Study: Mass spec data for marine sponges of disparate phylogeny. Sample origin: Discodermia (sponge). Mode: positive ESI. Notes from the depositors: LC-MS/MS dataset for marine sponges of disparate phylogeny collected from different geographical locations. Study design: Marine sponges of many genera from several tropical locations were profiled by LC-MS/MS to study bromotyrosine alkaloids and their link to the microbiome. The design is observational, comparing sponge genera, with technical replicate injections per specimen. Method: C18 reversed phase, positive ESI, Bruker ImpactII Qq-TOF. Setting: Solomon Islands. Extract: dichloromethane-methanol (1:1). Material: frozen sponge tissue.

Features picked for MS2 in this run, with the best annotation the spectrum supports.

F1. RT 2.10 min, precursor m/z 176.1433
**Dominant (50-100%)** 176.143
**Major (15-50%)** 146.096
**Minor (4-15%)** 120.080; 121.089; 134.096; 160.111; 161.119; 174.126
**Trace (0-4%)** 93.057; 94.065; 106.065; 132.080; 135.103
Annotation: The ion is C12H18N+.
Fragment ions: 176.143: C12H18N+ (precursor) | 161.119: C11H15N+• | 160.111: C11H14N+ (CH4 lost) | 146.096: C10H12N+ (C2H6 lost) | 135.103: C9H13N+• | 134.096: C9H12N+ (C3H6 lost) | 132.080: C9H10N+ (C3H8 lost) | 121.089: C8H11N+• | 120.080: C8H10N+ (C4H8 lost) | 106.065: C7H8N+ (C5H10 lost) | 94.065: C6H8N+ (C6H10 lost) | 93.057: C6H7N+•

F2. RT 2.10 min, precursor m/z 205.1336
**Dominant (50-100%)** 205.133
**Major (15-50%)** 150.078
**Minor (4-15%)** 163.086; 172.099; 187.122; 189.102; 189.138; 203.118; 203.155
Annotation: Ion C12H17N2O+, likely [M+H]+ of C12H16N2O; structure open.
Fragment ions: 205.133: C12H17N2O+ (precursor) | 189.102: C11H13N2O+ (CH4 lost) | 187.122: C12H15N2+ (H2O lost) | 172.099: C11H12N2+• | 163.086: C9H11N2O+ (C3H6 lost) | 150.078: C8H10N2O+•

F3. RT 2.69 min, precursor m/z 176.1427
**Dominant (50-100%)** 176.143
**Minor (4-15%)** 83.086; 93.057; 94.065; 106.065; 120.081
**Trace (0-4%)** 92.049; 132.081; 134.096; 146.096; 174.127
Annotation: The ion is C12H18N+.
Fragment ions: 176.143: C12H18N+ (precursor) | 146.096: C10H12N+ (C2H6 lost) | 134.096: C9H12N+ (C3H6 lost) | 132.081: C9H10N+ (C3H8 lost) | 120.081: C8H10N+ (C4H8 lost) | 106.065: C7H8N+ (C5H10 lost) | 94.065: C6H8N+ (C6H10 lost) | 93.057: C6H7N+• | 92.049: C6H6N+ (C6H12 lost) | 83.086: C6H11+ (C6H7N lost)

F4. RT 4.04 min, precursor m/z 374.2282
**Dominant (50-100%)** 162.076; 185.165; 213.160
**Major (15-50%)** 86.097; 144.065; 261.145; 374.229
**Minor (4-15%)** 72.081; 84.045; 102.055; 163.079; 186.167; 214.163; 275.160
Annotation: Ion C17H32N3O6+, likely [M+H]+ of C17H31N3O6; structure open.
Fragment ions: 374.229: C17H32N3O6+ (precursor) | 275.160: C12H23N2O5+ (C5H9NO lost) | 261.145: C11H21N2O5+ | 213.160: C11H21N2O2+ | 185.165: C10H21N2O+ | 162.076: C6H12NO4+ | 144.065: C6H10NO3+ | 102.055: C4H8NO2+ | 86.097: C5H12N+ | 84.045: C4H6NO+ | 72.081: C4H10N+

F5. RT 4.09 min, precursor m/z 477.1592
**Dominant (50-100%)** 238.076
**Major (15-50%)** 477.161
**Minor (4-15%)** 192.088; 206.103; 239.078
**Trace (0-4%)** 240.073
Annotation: Unassigned.

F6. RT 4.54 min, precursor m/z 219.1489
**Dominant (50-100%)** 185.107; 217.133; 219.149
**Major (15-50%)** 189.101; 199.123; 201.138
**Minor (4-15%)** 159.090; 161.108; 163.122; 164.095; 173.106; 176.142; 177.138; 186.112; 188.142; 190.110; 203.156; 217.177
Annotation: Ion C13H19N2O+, likely [M+H]+ of C13H18N2O; structure open.
Fragment ions: 219.149: C13H19N2O+ (precursor) | 201.138: C13H17N2+ (H2O lost) | 190.110: C11H14N2O+• | 189.101: C11H13N2O+ (C2H6 lost) | 185.107: C12H13N2+ (CH6O lost) | 177.138: C11H17N2+ (C2H2O lost) | 176.142: C12H18N+ (HNCO lost) | 173.106: C11H13N2+ (C2H6O lost) | 164.095: C9H12N2O+• | 163.122: C10H15N2+ (C3H4O lost) | 161.108: C10H13N2+ (C3H6O lost) | 159.090: C10H11N2+ (C3H8O lost)

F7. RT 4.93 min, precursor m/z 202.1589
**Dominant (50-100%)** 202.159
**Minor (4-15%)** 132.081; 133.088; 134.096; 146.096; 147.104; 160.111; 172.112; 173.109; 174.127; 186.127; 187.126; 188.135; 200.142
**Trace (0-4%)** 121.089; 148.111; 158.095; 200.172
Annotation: The ion is C14H20N+.
Fragment ions: 202.159: C14H20N+ (precursor) | 186.127: C13H16N+ (CH4 lost) | 174.127: C12H16N+ (C2H4 lost) | 172.112: C12H14N+ (C2H6 lost) | 160.111: C11H14N+ (C3H6 lost) | 158.095: C11H12N+ (C3H8 lost) | 148.111: C10H14N+ (C4H6 lost) | 147.104: C10H13N+• | 146.096: C10H12N+ (C4H8 lost) | 134.096: C9H12N+ (C5H8 lost) | 132.081: C9H10N+ (C5H10 lost) | 121.089: C8H11N+•

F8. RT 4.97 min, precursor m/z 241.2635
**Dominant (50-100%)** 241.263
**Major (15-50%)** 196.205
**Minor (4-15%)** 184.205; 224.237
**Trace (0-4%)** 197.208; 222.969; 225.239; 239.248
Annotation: Ion C15H33N2+, likely [M+H]+ of C15H32N2; structure open.
Chance of each structure for C15H32N2 [M+H]+: 15% 3-(azacyclotridec-1-yl)propan-1-amine, NCCCN1CCCCCCCCCCCC1 | 9% C=CCCCCCCCCCCNCCCN (in silico) | 76% none of these
Fragment ions: 241.263: C15H33N2+ (precursor) | 224.237: C15H30N+ (NH3 lost) | 196.205: C13H26N+ (C2H7N lost) | 184.205: C12H26N+ (C3H7N lost)

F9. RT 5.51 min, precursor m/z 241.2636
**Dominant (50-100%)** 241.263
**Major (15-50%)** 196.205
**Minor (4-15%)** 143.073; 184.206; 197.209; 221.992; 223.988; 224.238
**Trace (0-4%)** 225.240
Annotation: Ion C15H33N2+, likely [M+H]+ of C15H32N2; structure open.
Chance of each structure for C15H32N2 [M+H]+: 15% 3-(azacyclotridec-1-yl)propan-1-amine, NCCCN1CCCCCCCCCCCC1 | 9% C=CCCCCCCCCCCNCCCN (in silico) | 76% none of these
Fragment ions: 241.263: C15H33N2+ (precursor) | 224.238: C15H30N+ (NH3 lost) | 196.205: C13H26N+ (C2H7N lost) | 184.206: C12H26N+ (C3H7N lost)

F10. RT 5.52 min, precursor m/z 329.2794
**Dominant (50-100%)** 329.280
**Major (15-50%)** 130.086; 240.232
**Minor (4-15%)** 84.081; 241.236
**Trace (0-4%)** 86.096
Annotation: Ion C18H37N2O3+, likely [M+H]+ of C18H36N2O3; structure open.
Fragment ions: 329.280: C18H37N2O3+ (precursor) | 240.232: C15H30NO+ (C3H7NO2 lost) | 130.086: C6H12NO2+ | 86.096: C5H12N+ | 84.081: C5H10N+

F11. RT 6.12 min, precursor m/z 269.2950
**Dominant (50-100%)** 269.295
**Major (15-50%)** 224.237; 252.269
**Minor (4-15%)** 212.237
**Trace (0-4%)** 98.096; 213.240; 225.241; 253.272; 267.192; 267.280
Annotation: Ion C17H37N2+, likely [M+H]+ of C17H36N2; structure open.
Chance of each structure for C17H36N2 [M+H]+: 37% 3-(azacyclopentadec-1-yl)propan-1-amine, NCCCN1CCCCCCCCCCCCCC1 | 6% CCCCCCCCCC=CCCCNCCCN (in silico) | 57% none of these
Fragment ions: 269.295: C17H37N2+ (precursor) | 252.269: C17H34N+ (NH3 lost) | 224.237: C15H30N+ (C2H7N lost) | 212.237: C14H30N+ (C3H7N lost) | 98.096: C6H12N+

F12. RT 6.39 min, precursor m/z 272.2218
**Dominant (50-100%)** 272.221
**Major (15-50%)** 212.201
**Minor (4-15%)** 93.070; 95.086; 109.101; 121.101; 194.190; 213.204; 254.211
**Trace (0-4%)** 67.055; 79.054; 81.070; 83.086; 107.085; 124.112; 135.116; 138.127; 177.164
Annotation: Ion C15H30NO3+, likely [M+H]+ of C15H29NO3; structure open.
Fragment ions: 272.221: C15H30NO3+ (precursor) | 254.211: C15H28NO2+ (H2O lost) | 212.201: C13H26NO+ (C2H4O2 lost) | 194.190: C13H24N+ (C2H6O3 lost) | 177.164: C13H21+ (C2H9NO3 lost) | 135.116: C10H15+ | 121.101: C9H13+ | 109.101: C8H13+ | 107.085: C8H11+ | 95.086: C7H11+ | 93.070: C7H9+ | 83.086: C6H11+ | 81.070: C6H9+ | 79.054: C6H7+
